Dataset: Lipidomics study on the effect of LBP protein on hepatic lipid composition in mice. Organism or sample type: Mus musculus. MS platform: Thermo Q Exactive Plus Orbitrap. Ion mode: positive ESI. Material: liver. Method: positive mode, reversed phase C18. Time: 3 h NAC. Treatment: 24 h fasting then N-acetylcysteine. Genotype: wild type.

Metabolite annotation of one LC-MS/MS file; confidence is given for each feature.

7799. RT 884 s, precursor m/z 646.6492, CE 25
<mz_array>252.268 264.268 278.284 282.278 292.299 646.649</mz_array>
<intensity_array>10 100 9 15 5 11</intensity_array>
<assignment>"C17H34N+" "C18H34N+" "C19H36N+" "C18H36NO+" "" "precursor"</assignment>
Call: The ion is C43H84NO2+.

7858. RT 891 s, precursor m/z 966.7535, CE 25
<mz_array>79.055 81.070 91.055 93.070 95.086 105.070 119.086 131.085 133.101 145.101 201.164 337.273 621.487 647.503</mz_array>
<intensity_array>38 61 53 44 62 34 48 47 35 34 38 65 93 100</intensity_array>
<assignment>"C6H7+" "C6H9+" "C7H7+" "C7H9+" "C7H11+" "C8H9+" "C9H11+" "C10H11+" "C10H13+" "C11H13+" "C15H21+" "C21H37O3+" "C41H65O4+" "C43H67O4+"</assignment>
Call: Lipid: TG 60:13 (C63H96O6, [M+NH4]+).

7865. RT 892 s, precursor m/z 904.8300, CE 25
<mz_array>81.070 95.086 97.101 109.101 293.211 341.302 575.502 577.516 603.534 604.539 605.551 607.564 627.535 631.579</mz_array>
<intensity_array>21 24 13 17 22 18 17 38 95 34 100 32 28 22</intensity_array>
<assignment>"C6H9+" "C7H11+" "C7H13+" "C8H13+" "C18H29O3+" "" "C37H67O4+" "" "C39H71O4+" "" "C39H73O4+" "" "" ""</assignment>
Call: The ion is C57H110NO6+.

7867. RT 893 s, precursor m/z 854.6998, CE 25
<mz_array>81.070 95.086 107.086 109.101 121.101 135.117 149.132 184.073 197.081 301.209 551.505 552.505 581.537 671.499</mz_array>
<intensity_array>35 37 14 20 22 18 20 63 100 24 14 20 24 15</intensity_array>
<assignment>"C6H9+" "C7H11+" "C8H11+" "C8H13+" "C9H13+" "C10H15+" "C11H17+" "C5H15NO4P+" "C10H13O4+" "" "C35H67O4+" "" "" ""</assignment>
Call: [M+H]+ of PC O-42:3, C50H96NO7P (rule-based lipid annotation).

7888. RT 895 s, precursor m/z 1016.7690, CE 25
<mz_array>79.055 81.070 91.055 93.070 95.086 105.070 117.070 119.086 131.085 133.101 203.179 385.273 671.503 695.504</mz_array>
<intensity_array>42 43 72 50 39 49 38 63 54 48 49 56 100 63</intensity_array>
<assignment>"C6H7+" "C6H9+" "C7H7+" "C7H9+" "C7H11+" "C8H9+" "C9H9+" "C9H11+" "C10H11+" "C10H13+" "C15H23+" "C25H37O3+" "C45H67O4+" "C47H67O4+"</assignment>
Call: The ion is C67H102NO6+.
